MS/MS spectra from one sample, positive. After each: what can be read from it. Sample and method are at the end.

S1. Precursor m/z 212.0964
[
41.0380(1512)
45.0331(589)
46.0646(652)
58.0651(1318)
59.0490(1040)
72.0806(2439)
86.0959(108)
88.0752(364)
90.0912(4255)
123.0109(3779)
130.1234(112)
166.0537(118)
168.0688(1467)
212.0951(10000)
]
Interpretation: Composition C7H18NO4S+; not identified further. Likely class: Organic sulfonic acids and derivatives. (p = 1.00). Retention time: 19.9 min.
Fragment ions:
- 41.0380 C3H5+
- 45.0331 C2H5O+
- 46.0646 C2H8N+
- 58.0651 C3H8N+
- 59.0490 C3H7O+
- 72.0806 C4H10N+
- 88.0752 C4H10NO+
- 90.0912 C4H12NO+
- 123.0109 C3H7O3S+ (loss of C4H11NO)
- 168.0688 C5H14NO3S+ (loss of C2H4O)
- 212.0951 precursor

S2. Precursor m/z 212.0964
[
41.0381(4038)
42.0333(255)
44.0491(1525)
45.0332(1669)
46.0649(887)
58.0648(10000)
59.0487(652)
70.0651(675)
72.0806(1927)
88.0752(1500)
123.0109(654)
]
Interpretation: Composition C7H18NO4S+; not identified further. Likely class: Organic sulfonic acids and derivatives. (p = 0.98). Retention time: 19.8 min.
Fragment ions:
- 41.0381 C3H5+
- 44.0491 C2H6N+
- 45.0332 C2H5O+
- 46.0649 C2H8N+
- 58.0648 C3H8N+
- 59.0487 C3H7O+
- 70.0651 C4H8N+
- 72.0806 C4H10N+
- 88.0752 C4H10NO+
- 123.0109 C3H7O3S+ (loss of C4H11NO)

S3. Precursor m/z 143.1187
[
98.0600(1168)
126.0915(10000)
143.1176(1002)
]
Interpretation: C7H15N2O+; most likely C7H14N2O as [M+H]+. No structure assigned. (p = 0.92). Retention time: 20.1 min.
Fragment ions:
- 98.0600 C5H8NO+ (loss of C2H7N)
- 126.0915 C7H12NO+ (loss of NH3)
- 143.1176 precursor

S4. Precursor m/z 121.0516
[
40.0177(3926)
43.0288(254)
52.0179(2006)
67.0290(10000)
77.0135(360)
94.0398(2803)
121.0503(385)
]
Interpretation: [M+H]+ of Purine (C5H4N4); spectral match. c1ncc2nc[nH]c2n1. (Organoheterocyclic compounds / Imidazopyrimidines). Retention time: 19.8 min.
Fragment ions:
- 40.0177 C2H2N+ (loss of C3H3N3)
- 52.0179 C3H2N+ (loss of C2H3N3)
- 67.0290 C3H3N2+ (loss of C2H2N2)
- 94.0398 C4H4N3+ (loss of HCN)
- 121.0503 precursor

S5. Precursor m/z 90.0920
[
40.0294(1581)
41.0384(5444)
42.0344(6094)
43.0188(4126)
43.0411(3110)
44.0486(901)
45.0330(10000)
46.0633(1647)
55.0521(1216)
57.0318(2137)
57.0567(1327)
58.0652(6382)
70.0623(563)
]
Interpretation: C4H12NO+; most likely C4H11NO as [M+H]+. No structure assigned. Likely class: Organonitrogen compounds. (p = 0.93). Retention time: 20.2 min.
Structure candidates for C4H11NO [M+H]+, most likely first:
- Dimethylethanolamine, CN(C)CCO (0.34)
- none of these (0.66)
Fragment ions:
- 41.0384 C3H5+ (loss of CH7NO)
- 42.0344 C2H4N+ (loss of C2H8O)
- 44.0486 C2H6N+ (loss of C2H6O)
- 45.0330 C2H5O+ (loss of C2H7N)
- 58.0652 C3H8N+ (loss of CH4O)

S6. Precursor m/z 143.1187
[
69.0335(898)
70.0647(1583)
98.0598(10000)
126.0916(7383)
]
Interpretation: Composition C7H15N2O+; not identified further. Likely class: Pyrrolidines. (p = 1.00). Retention time: 20.1 min.
Fragment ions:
- 69.0335 C4H5O+ (loss of C3H10N2)
- 70.0647 C4H8N+ (loss of C3H7NO)
- 98.0598 C5H8NO+ (loss of C2H7N)
- 126.0916 C7H12NO+ (loss of NH3)

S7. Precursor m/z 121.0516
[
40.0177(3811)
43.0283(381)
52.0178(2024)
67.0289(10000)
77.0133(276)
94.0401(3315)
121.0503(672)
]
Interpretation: C5H4N4, seen as [M+H]+. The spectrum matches Purine, c1ncnc2[nH]cnc12 (MSI level 2). Compound class: Imidazopyrimidines. Retention time: 20.2 min.
Fragment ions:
- 40.0177 C2H2N+ (loss of C3H3N3)
- 52.0178 C3H2N+ (loss of C2H3N3)
- 67.0289 C3H3N2+ (loss of C2H2N2)
- 94.0401 C4H4N3+ (loss of HCN)
- 121.0503 precursor

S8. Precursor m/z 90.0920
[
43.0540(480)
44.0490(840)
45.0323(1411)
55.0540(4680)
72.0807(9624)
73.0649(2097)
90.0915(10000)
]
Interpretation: C4H12NO+; most likely C4H11NO as [M+H]+. No structure assigned. Likely class: Organonitrogen compounds. (p = 1.00). Retention time: 20.2 min.
Structure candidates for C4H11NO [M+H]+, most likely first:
- Dimethylethanolamine, CN(C)CCO (0.40)
- 4-Amino-1-butanol, NCCCCO (0.09)
- 3-aminobutan-2-ol, CC(N)C(C)O (0.04)
- none of these (0.47)
Fragment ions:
- 43.0540 C3H7+ (loss of CH5NO)
- 44.0490 C2H6N+ (loss of C2H6O)
- 55.0540 C4H7+ (loss of H2O + NH3)
- 72.0807 C4H10N+ (loss of H2O)
- 73.0649 C4H9O+ (loss of NH3)
- 90.0915 precursor

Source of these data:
Sample origin: Mus musculus
Acquired on: Agilent 6545 series quadrupole
Mouse group: C
Material: feces
Strain: C57BL/6
Time: day 14
Project: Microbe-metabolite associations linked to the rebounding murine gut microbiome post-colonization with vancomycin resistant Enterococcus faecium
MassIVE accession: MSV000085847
